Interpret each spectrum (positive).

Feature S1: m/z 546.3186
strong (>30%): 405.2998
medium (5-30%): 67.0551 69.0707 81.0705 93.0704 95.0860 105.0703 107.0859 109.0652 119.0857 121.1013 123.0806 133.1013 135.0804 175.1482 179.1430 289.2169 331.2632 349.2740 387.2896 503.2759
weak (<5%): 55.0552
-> Fragments: 405.2998 C25H41O4+, 331.2632 C22H35O2+, 179.1430 C12H19O+, 123.0806 C8H11O+, 95.0860 C7H11+, 81.0705 C6H9+. Ion formula C27H49NO8P+; adduct and structure open. Class: Glycerophospholipids. Energy setting: 27.5.

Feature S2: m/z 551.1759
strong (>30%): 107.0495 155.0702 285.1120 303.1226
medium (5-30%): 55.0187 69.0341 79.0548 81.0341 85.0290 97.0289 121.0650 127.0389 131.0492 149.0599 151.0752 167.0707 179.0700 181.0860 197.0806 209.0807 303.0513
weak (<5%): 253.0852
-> Ion formula C26H31O13+; adduct and structure open. Energy setting: 27.5.

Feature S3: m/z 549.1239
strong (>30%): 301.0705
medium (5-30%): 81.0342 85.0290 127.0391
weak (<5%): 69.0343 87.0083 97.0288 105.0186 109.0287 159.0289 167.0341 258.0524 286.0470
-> Peaks explained: 301.0705 C16H13O6+, 127.0391 C6H7O3+, 85.0290 C4H5O2+. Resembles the [M+H]+ spectrum of Luteolin 7-O-(6''-malonylglucoside) (O=C(O)CC(=O)OCC1OC(Oc2cc(O)c3c(=O)cc(-c4ccc(O)c(O)c4)oc3c2)C(O)C(O)C1O, m/z 535.1082); the precursor differs by +CH2. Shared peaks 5, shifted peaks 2. Likely C25H24O14, observed as [M+H]+. Suggests one more CH2 (methylated form or homolog). The link is tentative. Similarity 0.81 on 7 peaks. Energy setting: 27.5.

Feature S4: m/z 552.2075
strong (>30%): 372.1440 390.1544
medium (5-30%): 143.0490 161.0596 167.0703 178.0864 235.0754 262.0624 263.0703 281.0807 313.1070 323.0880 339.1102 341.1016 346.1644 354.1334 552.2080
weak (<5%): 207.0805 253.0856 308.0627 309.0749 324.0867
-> Main product ions: 390.1544 C20H24NO7+, 372.1440 C20H22NO6+, 354.1334 C20H20NO5+, 313.1070 C18H17O5+, 178.0864 C10H12NO2+, 167.0703 C9H11O3+. Ion formula C26H34NO12+; adduct and structure open. Energy setting: 27.5.

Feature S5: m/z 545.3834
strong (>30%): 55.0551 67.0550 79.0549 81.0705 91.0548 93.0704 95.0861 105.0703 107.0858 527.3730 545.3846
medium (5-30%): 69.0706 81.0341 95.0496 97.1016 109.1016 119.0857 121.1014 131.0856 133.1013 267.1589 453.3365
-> Ion formula C33H53O6+; adduct and structure open. Energy setting: 27.5.

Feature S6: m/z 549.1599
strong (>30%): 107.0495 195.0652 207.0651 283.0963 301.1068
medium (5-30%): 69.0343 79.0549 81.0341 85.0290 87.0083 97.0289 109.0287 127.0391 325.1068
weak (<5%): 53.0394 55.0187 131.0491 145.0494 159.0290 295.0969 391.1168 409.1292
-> Fragments: 301.1068 C17H17O5+, 283.0963 C17H15O4+, 107.0495 C7H7O+. C26H29O13+; most likely C26H28O13 as [M+H]+. No structure assigned. Energy setting: 27.5.

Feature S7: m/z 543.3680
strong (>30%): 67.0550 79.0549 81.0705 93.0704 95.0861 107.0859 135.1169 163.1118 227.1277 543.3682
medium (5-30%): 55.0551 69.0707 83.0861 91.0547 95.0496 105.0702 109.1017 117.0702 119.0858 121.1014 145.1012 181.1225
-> Main product ions: 227.1277 C12H19O4+, 163.1118 C11H15O+, 95.0861 C7H11+, 93.0704 C7H9+. Ion formula C33H51O6+; adduct and structure open. Energy setting: 27.5.

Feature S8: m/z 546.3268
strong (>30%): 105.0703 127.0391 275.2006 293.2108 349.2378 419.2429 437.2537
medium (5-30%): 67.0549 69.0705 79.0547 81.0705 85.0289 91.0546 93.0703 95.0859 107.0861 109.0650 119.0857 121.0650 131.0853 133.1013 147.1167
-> C27H48NO10+; most likely C27H44O10 as [M+NH4]+. No structure assigned. Energy setting: 27.5.

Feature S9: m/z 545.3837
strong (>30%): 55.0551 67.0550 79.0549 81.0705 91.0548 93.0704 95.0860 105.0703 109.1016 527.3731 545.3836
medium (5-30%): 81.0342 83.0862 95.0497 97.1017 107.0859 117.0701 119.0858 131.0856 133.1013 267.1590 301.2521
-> Fragment formulas: 527.3731 C33H51O5+, 93.0704 C7H9+, 81.0705 C6H9+, 67.0550 C5H7+. Ion formula C33H53O6+; adduct and structure open. Energy setting: 27.5.

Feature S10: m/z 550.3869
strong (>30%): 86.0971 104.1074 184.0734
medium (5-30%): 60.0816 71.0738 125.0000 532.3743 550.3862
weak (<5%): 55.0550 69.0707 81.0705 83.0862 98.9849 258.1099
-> Assigned ions: 184.0734 C5H15NO4P+, 125.0000 C2H6O4P+, 104.1074 C5H14NO+, 98.9849 H4O4P+, 86.0971 C5H12N+, 60.0816 C3H10N+. LPC 20:1, C28H56NO7P, [M+H]+; lysophosphatidylcholine by its class-specific fragments. The chain is known only by its carbons and double bonds. Energy setting: 27.5.

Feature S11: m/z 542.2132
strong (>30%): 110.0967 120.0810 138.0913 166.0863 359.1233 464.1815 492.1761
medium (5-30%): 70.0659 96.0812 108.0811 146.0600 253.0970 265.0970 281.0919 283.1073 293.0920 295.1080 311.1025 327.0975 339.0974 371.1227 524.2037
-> Peaks explained: 492.1761 C26H26N3O7+, 166.0863 C9H12NO2+. C27H32N3O9+; most likely C27H31N3O9 as [M+H]+. No structure assigned. Energy setting: 27.5.

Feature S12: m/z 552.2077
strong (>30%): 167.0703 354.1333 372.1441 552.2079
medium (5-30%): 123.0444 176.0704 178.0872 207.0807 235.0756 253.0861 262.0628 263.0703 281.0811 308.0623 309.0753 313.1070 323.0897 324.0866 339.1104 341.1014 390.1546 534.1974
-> Peaks explained: 372.1441 C20H22NO6+, 354.1333 C20H20NO5+, 341.1014 C19H17O6+, 313.1070 C18H17O5+, 263.0703 C17H11O3+, 167.0703 C9H11O3+. C26H34NO12+; most likely C26H33NO12 as [M+H]+. No structure assigned. Energy setting: 27.5.

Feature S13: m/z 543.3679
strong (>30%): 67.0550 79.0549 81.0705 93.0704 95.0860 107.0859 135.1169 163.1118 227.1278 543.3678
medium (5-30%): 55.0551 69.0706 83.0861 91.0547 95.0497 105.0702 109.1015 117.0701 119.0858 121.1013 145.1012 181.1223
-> Peaks explained: 227.1278 C12H19O4+, 163.1118 C11H15O+, 135.1169 C10H15+, 95.0860 C7H11+, 93.0704 C7H9+, 79.0549 C6H7+. Ion formula C33H51O6+; adduct and structure open. Energy setting: 27.5.

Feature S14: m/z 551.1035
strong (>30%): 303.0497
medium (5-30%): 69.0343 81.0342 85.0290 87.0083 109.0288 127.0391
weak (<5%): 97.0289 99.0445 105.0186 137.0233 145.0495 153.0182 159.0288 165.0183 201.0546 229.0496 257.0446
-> Main product ions: 303.0497 C15H11O7+, 127.0391 C6H7O3+, 85.0290 C4H5O2+. Neutral formula C24H22O15 ([M+H]+); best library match Quercetin 3-O-malonylglucoside, SMILES O=C(O)CC(=O)OCC1OC(Oc2c(-c3ccc(O)c(O)c3)oc3cc(O)cc(O)c3c2=O)C(O)C(O)C1O. A positional isomer or stereoisomer could give the same spectrum. Energy setting: 27.5.

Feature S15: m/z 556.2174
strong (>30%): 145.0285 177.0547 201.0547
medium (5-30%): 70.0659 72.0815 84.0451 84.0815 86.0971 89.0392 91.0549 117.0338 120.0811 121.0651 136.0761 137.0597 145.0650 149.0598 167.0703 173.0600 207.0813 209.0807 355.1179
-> Main product ions: 201.0547 C12H9O3+, 177.0547 C10H9O3+, 145.0285 C9H5O2+. Tentative composition C29H34NO10+. Energy setting: 27.5.

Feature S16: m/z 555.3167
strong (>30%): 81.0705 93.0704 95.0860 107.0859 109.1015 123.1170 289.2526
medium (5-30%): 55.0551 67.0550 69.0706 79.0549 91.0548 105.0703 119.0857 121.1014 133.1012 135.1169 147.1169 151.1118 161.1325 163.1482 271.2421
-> Peaks explained: 123.1170 C9H15+, 109.1015 C8H13+, 95.0860 C7H11+, 81.0705 C6H9+. Ion formula C29H47O10+; adduct and structure open. Class: Prenol lipids. Energy setting: 27.5.

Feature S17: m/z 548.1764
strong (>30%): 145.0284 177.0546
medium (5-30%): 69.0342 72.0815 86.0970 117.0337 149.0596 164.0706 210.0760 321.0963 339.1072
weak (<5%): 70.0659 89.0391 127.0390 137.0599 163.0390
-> C26H30NO12+; most likely C26H29NO12 as [M+H]+. No structure assigned. Energy setting: 27.5.

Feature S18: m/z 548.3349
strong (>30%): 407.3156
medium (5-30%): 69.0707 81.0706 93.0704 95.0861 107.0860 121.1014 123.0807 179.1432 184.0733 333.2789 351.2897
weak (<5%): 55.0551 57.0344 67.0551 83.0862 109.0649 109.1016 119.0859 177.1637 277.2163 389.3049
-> Fragment formulas: 407.3156 C25H43O4+, 333.2789 C22H37O2+, 179.1432 C12H19O+, 123.0807 C8H11O+, 107.0860 C8H11+, 95.0861 C7H11+. Ion formula C27H51NO8P+; adduct and structure open. Energy setting: 27.5.

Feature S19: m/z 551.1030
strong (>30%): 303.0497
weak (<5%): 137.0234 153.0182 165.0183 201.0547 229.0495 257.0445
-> Fragment formulas: 303.0497 C15H11O7+, 257.0445 C14H9O5+, 229.0495 C13H9O4+, 165.0183 C8H5O4+, 153.0182 C7H5O4+, 137.0234 C7H5O3+. [M+H]+ of Quercetin 3-O-malonylglucoside (C24H22O15); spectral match. O=C(O)CC(=O)OCC1OC(Oc2c(-c3ccc(O)c(O)c3)oc3cc(O)cc(O)c3c2=O)C(O)C(O)C1O Stereochemistry is not determined. Energy setting: 27.5.

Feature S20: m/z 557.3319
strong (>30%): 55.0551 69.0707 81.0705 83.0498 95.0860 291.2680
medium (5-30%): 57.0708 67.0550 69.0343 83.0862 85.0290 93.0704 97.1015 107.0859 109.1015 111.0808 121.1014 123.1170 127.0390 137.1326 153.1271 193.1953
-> Ion formula C29H49O10+; adduct and structure open. Energy setting: 27.5.

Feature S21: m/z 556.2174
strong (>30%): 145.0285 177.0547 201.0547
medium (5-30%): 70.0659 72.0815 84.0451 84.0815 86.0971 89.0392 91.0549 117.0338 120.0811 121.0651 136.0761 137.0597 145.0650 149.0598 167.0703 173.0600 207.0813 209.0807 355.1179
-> Fragment formulas: 201.0547 C12H9O3+, 177.0547 C10H9O3+, 145.0285 C9H5O2+. Tentative composition C29H34NO10+. Energy setting: 27.5.

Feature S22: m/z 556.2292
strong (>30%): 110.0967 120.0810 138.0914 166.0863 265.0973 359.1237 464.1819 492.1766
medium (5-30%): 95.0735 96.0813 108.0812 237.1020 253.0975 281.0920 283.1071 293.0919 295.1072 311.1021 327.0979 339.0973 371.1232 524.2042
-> Fragments: 492.1766 C26H26N3O7+, 166.0863 C9H12NO2+. C28H34N3O9+; most likely C28H33N3O9 as [M+H]+. No structure assigned. Energy setting: 27.5.

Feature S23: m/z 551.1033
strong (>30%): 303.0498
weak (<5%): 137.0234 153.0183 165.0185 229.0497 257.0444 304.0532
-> Fragments: 303.0498 C15H11O7+, 229.0497 C13H9O4+, 153.0183 C7H5O4+. Ion formula C24H23O15+; adduct and structure open. Energy setting: 27.5.

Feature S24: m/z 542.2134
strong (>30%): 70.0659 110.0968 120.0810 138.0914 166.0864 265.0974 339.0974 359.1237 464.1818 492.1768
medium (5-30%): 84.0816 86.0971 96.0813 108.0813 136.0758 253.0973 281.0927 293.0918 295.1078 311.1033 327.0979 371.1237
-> Fragment formulas: 492.1768 C26H26N3O7+, 359.1237 C18H19N2O6+, 166.0864 C9H12NO2+, 138.0914 C8H12NO+, 110.0968 C7H12N+, 70.0659 C4H8N+. C27H32N3O9+; most likely C27H31N3O9 as [M+H]+. No structure assigned. Energy setting: 27.5.

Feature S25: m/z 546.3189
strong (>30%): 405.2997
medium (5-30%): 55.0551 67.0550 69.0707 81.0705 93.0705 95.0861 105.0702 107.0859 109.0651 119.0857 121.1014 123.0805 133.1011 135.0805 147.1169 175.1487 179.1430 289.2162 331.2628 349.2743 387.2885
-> Main product ions: 405.2997 C25H41O4+, 179.1430 C12H19O+, 123.0805 C8H11O+. Ion formula C27H49NO8P+; adduct and structure open. Class: Glycerophospholipids. Energy setting: 27.5.

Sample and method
Source given for the study: Portulaca oleracea
Mass spectrometer: Q Exactive
Study: Reference metabolome of Portulaca oleracea, several tissues, redundant spectra removed
